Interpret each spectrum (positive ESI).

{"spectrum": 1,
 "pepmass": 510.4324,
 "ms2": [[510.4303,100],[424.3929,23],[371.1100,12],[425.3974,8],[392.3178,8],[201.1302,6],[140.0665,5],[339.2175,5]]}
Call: No confident match or formula. Retention time: 8.0 min.

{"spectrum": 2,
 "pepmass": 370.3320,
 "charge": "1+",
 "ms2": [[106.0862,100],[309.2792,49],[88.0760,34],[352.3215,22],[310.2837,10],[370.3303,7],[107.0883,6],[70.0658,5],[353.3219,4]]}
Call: Tentative: FA 18:1 amide of diethanolamine (C22H43NO3, [M+H]+). Class: N-acyl amide. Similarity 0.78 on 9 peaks. Retention time: 8.0 min.
Peak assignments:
m/z 70.0658 C4H8N+
m/z 88.0760 C4H10NO+
m/z 106.0862 C4H12NO2+
m/z 309.2792 C20H37O2+ (C2H7NO lost)
m/z 352.3215 C22H42NO2+ (H2O lost)
m/z 370.3303 precursor

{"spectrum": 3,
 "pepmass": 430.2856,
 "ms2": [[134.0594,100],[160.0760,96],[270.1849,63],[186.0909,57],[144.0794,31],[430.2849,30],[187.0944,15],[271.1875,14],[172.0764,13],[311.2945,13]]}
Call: Unknown. Retention time: 8.1 min.

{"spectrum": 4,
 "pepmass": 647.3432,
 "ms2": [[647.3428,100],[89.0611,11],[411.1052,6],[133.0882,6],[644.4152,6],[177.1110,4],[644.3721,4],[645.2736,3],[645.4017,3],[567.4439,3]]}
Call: No confident match or formula. Retention time: 8.1 min.

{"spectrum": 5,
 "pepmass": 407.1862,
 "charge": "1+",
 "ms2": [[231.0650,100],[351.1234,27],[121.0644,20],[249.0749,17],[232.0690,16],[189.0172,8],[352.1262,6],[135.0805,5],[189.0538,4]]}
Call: C25H27O5+; most likely C25H26O5 as [M+H]+. No structure assigned. Likely class: Flavonoids. Retention time: 8.1 min.
Peak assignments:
m/z 121.0644 C8H9O+
m/z 135.0805 C9H11O+
m/z 189.0538 C11H9O3+
m/z 231.0650 C13H11O4+
m/z 249.0749 C13H13O5+
m/z 351.1234 C21H19O5+ (C4H8 lost)

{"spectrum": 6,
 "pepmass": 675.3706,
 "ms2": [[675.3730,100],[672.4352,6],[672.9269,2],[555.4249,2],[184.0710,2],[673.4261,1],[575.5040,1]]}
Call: Not annotated. Retention time: 8.9 min.

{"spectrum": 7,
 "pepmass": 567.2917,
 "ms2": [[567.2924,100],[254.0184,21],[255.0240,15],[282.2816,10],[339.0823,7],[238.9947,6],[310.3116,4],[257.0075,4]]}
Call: Unassigned. Retention time: 9.2 min.

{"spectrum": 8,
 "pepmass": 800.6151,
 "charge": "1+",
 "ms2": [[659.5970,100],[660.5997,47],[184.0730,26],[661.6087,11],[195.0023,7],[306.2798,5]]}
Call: Composition C45H87NO8P+; not identified further. Likely class: Glycerophospholipids. Retention time: 9.5 min.
Peak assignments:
m/z 184.0730 C5H15NO4P+
m/z 306.2798 C20H36NO+
m/z 659.5970 C43H79O4+

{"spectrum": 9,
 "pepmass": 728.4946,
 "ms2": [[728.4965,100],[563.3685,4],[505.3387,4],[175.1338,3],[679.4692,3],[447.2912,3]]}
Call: No confident match or formula. Retention time: 9.7 min.

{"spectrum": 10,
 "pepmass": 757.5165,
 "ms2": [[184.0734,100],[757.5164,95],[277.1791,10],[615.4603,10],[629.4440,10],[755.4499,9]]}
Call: No annotation. Retention time: 9.9 min.

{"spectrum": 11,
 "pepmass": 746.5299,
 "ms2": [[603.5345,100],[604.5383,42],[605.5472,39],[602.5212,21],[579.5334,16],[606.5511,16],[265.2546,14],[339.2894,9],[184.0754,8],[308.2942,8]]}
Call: Unassigned. Retention time: 9.9 min.

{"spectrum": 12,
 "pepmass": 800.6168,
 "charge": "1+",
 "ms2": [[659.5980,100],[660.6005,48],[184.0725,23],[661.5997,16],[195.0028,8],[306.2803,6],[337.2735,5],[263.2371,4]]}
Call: Composition C45H87NO8P+; not identified further. Likely class: Glycerophospholipids. Retention time: 10.1 min.
Peak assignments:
m/z 184.0725 C5H15NO4P+
m/z 263.2371 C18H31O+
m/z 337.2735 C21H37O3+
m/z 659.5980 C43H79O4+

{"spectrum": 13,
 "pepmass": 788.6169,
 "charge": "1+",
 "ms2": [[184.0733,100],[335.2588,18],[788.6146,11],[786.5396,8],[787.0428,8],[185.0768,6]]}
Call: phosphatidylcholine; PC 36:1; C44H86NO8P; [M+H]+. Sum composition; the individual chains are not resolved. Retention time: 10.2 min.
Peak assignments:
m/z 184.0733 C5H15NO4P+
m/z 335.2588 C21H35O3+
m/z 788.6146 precursor

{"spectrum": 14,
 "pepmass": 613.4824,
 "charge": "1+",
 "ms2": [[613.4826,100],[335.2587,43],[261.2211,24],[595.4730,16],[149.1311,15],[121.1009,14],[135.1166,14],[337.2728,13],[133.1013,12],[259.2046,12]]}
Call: C39H65O5+; most likely C39H64O5 as [M+H]+. No structure assigned. Likely class: Glycerolipids. Retention time: 10.2 min.
Peak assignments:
m/z 121.1009 C9H13+
m/z 133.1013 C10H13+
m/z 135.1166 C10H15+
m/z 259.2046 C18H27O+
m/z 261.2211 C18H29O+
m/z 335.2587 C21H35O3+
m/z 337.2728 C21H37O3+
m/z 595.4730 C39H63O4+ (H2O lost)
m/z 613.4826 precursor

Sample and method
Source given for the study: food metagenome
Mass spectrometer: maXis
Study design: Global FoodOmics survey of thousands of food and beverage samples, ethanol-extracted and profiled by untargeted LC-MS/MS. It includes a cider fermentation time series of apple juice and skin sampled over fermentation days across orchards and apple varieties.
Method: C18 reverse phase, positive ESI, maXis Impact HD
Extract: ethanol-water
Material: food
Title: GFOP - Food - Plate1-26;28
Keywords: Food, Global FoodOmics, GFOP, Beverage
